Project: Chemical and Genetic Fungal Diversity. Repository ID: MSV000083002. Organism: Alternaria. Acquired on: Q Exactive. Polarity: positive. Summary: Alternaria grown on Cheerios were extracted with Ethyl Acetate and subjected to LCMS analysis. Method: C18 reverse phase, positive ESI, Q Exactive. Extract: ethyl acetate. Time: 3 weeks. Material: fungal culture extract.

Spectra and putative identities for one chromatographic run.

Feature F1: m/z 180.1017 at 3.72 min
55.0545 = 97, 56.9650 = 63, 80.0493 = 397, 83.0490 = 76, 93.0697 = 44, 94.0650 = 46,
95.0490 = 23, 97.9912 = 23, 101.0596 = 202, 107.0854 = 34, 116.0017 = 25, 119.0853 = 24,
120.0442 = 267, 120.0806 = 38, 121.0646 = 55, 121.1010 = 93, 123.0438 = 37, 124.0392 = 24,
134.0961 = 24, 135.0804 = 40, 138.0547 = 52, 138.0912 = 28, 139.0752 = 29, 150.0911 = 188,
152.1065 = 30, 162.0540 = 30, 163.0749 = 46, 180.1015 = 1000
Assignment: Fragment formulas: 150.0911 C9H12NO+, 120.0442 C7H6NO+, 101.0596 C5H9O2+, 80.0493 C5H6N+. Ion formula C10H14NO2+; adduct and structure open.

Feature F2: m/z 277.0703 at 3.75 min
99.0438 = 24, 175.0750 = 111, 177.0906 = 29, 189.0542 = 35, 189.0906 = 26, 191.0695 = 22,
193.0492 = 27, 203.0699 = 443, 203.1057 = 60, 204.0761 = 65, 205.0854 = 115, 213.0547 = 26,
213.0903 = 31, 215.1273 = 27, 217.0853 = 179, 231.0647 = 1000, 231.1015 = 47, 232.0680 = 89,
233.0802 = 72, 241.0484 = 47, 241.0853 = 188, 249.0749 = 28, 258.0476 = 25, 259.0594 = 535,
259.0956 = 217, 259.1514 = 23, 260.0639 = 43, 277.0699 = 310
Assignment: Fragments: 259.0594 C14H11O5+, 231.0647 C13H11O4+, 203.0699 C12H11O3+. Ion formula C14H13O6+; adduct and structure open.

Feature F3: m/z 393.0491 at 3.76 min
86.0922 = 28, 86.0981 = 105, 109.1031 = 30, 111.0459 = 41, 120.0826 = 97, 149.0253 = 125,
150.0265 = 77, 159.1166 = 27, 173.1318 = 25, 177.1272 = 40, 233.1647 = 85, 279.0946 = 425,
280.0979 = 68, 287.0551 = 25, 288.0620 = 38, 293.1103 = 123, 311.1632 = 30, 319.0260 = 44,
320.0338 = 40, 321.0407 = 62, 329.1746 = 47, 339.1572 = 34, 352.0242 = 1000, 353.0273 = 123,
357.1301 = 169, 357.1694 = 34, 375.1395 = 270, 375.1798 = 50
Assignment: Unassigned.

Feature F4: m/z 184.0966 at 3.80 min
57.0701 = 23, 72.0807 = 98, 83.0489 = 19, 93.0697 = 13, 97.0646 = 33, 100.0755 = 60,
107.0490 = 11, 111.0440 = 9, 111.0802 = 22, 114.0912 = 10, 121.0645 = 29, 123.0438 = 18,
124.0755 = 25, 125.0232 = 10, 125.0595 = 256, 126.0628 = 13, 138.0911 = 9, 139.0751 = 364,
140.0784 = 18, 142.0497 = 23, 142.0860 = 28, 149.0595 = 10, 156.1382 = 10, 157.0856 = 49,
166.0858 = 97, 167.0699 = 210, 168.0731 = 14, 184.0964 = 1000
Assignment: Ion formula C9H14NO3+; adduct and structure open.

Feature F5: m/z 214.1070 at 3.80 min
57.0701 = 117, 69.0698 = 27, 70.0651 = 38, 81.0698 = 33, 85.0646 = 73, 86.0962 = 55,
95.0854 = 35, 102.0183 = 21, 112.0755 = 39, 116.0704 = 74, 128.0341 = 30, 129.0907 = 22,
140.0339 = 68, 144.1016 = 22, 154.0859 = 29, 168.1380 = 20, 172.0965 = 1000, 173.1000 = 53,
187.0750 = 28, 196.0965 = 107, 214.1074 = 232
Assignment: Ion formula C10H16NO4+; adduct and structure open.

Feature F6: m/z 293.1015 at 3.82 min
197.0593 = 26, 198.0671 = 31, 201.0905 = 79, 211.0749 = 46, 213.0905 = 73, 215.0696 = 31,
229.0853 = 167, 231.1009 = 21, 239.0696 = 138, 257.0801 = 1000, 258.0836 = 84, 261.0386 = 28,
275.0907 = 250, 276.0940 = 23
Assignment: Fragment formulas: 275.0907 C15H15O5+, 257.0801 C15H13O4+. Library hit: Altenuene; C15H16O6; [M+H]+; COc1cc(O)c2c(c1)C1=CC(O)C(O)CC1(C)OC2=O. (Benzopyrans)

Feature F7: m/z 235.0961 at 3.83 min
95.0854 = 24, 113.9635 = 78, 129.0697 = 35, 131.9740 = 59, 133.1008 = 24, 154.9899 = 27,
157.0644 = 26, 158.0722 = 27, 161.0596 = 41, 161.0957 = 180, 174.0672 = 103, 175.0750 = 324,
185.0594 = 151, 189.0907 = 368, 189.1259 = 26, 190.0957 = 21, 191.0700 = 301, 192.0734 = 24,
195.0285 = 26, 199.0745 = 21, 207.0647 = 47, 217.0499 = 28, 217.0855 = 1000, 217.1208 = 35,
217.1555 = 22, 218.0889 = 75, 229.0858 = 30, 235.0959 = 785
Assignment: Peaks explained: 217.0855 C13H13O3+, 191.0700 C11H11O3+, 189.0907 C12H13O2+, 185.0594 C12H9O2+, 175.0750 C11H11O2+, 161.0957 C11H13O+. C13H15O4+; most likely C13H14O4 as [M+H]+. No structure assigned.

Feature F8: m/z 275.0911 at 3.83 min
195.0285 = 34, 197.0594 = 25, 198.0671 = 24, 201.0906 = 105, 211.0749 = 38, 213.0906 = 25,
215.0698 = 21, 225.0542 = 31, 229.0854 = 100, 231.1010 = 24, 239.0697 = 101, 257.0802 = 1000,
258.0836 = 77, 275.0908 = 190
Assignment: Ion formula C15H15O5+; adduct and structure open. Likely class: Benzopyrans.

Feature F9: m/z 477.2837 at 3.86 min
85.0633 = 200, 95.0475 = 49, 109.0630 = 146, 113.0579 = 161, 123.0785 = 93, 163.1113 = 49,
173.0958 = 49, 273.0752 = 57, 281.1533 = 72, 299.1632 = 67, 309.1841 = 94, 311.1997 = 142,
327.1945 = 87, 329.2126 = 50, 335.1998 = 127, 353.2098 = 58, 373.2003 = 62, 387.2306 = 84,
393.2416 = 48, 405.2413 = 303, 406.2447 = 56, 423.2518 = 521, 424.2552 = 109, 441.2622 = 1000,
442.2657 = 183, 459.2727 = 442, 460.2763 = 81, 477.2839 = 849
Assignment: Main product ions: 459.2727 C27H39O6+, 441.2622 C27H37O5+, 423.2518 C27H35O4+. Ion formula C27H41O7+; adduct and structure open.

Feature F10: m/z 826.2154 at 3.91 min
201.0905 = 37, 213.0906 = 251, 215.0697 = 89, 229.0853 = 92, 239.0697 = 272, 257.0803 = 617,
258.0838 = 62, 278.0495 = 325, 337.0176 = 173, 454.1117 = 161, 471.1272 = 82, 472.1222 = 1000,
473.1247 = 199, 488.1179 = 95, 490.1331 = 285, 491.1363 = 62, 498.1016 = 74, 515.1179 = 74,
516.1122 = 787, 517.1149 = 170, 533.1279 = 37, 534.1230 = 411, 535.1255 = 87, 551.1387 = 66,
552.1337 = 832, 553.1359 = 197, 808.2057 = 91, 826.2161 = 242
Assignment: No confident match or formula.

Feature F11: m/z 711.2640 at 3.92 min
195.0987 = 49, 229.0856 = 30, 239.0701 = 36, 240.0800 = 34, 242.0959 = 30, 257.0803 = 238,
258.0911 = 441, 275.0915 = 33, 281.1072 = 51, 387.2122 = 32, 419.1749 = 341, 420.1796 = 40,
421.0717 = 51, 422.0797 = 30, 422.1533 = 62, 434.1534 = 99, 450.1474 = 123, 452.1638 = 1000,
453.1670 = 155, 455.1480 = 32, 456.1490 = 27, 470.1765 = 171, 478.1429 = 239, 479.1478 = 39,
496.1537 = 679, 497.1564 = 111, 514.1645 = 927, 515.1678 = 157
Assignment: Not annotated.

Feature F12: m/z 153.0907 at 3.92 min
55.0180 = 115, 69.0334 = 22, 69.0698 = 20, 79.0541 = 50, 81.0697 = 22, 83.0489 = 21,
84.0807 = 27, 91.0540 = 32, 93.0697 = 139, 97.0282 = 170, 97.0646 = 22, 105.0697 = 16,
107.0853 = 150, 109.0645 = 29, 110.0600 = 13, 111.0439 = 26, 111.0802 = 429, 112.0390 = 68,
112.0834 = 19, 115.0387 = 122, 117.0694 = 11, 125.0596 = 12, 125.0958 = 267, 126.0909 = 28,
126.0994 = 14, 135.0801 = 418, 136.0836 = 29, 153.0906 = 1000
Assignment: Fragment formulas: 135.0801 C9H11O+, 125.0958 C8H13O+, 111.0802 C7H11O+, 107.0853 C8H11+, 97.0282 C5H5O2+, 93.0697 C7H9+. Ion formula C9H13O2+; adduct and structure open.

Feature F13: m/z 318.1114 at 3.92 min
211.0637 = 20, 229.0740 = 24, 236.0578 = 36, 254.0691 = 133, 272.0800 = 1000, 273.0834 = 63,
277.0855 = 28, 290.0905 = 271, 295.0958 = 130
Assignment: No annotation.

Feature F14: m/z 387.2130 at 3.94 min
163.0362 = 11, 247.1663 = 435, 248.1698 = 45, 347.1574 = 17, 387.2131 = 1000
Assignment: C21H32NaO5+; most likely C21H32O5 as [M+Na]+. No structure assigned.
Possible structures for C21H32O5 [M+Na]+ (probability): Talarolutin B, CC1CC(=O)C2=C(O1)OC1(C)CCC3C(C)(C)C(O)CC(O)C3(C)C1C2 (0.22) | Tricycloalternarene 6a, CC(CCC(O)C(C)(C)O)C1=CCC2(C)OC3=C(CC12)C(=O)CCC3O (0.11) | Tricycloalternarene E, CC(CO)CCCC(C)C1=CCC2(C)OC3=C(CC12O)C(=O)C(O)CC3 (0.11) | Tricycloalternarene 6b, CC(CCC(O)C(C)(C)O)C1=CCC2(C)OC3=C(CC12)C(=O)C(O)CC3 (0.08) | other (0.48)

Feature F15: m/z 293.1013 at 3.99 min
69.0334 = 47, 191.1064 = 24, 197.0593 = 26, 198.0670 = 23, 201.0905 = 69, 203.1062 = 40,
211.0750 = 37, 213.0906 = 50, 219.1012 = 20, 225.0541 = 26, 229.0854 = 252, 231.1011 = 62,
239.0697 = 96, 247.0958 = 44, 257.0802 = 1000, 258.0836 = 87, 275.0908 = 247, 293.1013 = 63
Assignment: Neutral losses: H2O (water) to 275.0908, H4O2 (two waters) to 257.0802. [M+H]+, C15H16O6, COc1cc(O)c2c(c1)C1=CC(O)C(O)CC1(C)OC2=O, Altenuene [level 2]. Compound class: Benzopyrans.

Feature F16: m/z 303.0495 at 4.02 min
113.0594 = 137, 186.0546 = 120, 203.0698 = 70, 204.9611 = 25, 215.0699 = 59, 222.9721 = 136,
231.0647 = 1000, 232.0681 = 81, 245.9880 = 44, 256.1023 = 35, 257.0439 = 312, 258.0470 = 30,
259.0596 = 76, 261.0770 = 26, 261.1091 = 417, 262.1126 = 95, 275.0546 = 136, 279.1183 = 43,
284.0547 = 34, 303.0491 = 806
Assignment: Ion formula C15H11O7+; adduct and structure open.

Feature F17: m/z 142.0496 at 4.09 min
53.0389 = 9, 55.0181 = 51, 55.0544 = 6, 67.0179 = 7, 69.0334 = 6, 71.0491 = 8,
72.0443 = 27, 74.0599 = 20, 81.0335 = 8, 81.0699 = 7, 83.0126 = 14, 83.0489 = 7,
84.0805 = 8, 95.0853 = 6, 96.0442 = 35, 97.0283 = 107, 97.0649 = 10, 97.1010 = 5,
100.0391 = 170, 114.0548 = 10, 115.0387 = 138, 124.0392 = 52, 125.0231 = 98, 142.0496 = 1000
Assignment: C6H8NO3+; most likely C6H7NO3 as [M+H]+. No structure assigned.
Possible structures for C6H7NO3 [M+H]+ (probability): azepane-2,4,5-trione, O=C1CC(=O)C(=O)CCN1 (0.06) | 4-acetyl-3-hydroxy-1,2-dihydropyrrol-5-one, CC(=O)C1=C(O)CNC1=O (0.04) | 4-hydroxy-6-oxo-2,3-dihydro-1H-pyridine-5-carbaldehyde, O=CC1=C(O)CCNC1=O (0.03) | 3-acetyl-4-hydroxy-1,2-dihydropyrrol-5-one, CC(=O)C1=C(O)C(=O)NC1 (0.03) | other (0.84)

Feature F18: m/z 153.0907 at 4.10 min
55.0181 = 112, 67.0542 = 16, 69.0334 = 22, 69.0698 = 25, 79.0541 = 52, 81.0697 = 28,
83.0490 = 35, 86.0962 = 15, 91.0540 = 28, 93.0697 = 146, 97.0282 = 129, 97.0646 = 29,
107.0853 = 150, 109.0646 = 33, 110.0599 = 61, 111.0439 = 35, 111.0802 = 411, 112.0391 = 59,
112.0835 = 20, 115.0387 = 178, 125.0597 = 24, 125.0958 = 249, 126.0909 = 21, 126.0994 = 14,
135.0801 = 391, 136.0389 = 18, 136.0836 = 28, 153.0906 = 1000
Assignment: Assigned ions: 135.0801 C9H11O+, 125.0958 C8H13O+, 111.0802 C7H11O+, 107.0853 C8H11+. Ion formula C9H13O2+; adduct and structure open.

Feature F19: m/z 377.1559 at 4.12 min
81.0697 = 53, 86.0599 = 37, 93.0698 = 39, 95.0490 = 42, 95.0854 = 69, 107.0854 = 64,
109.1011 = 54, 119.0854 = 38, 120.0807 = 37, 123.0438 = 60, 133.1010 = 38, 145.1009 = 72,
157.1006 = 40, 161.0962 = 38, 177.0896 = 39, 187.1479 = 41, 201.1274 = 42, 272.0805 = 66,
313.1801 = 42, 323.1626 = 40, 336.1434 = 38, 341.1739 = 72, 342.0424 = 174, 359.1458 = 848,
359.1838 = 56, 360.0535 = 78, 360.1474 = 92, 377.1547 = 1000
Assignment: Fragments: 359.1458 C18H24NaO6+, 145.1009 C11H13+, 107.0854 C8H11+, 95.0854 C7H11+. C18H26NaO7+; most likely C18H26O7 as [M+Na]+. No structure assigned.

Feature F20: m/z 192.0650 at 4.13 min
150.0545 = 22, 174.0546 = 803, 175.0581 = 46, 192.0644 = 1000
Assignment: Ion formula C10H10NO3+; adduct and structure open.

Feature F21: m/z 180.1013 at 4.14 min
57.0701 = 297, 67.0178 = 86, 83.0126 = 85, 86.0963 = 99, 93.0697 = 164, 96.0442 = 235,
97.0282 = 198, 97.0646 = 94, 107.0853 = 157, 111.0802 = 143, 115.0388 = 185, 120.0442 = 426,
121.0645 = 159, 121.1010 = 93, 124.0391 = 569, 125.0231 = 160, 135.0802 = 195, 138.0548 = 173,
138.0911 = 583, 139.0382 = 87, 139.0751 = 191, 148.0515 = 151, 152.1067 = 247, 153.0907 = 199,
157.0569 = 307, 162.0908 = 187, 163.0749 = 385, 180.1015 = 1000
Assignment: Assigned ions: 138.0911 C8H12NO+, 124.0391 C6H6NO2+, 120.0442 C7H6NO+. Best ion formula, uncertain: C10H14NO2+.

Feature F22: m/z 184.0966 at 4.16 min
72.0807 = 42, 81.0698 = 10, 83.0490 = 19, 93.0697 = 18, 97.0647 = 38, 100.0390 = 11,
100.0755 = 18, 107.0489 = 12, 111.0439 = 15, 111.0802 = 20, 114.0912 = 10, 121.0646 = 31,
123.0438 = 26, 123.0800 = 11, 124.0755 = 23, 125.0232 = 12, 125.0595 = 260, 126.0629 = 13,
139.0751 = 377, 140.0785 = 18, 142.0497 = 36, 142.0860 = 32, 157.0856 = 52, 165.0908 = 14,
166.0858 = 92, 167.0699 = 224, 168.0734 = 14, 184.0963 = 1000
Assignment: Fragments: 167.0699 C9H11O3+, 166.0858 C9H12NO2+, 139.0751 C8H11O2+, 125.0595 C7H9O2+. C9H14NO3+; most likely C9H13NO3 as [M+H]+. No structure assigned.
Possible structures for C9H13NO3 [M+H]+ (probability): 3-Aipta, CC(=O)C1=C(O)C(C(C)C)NC1=O (0.15) | other (0.85)
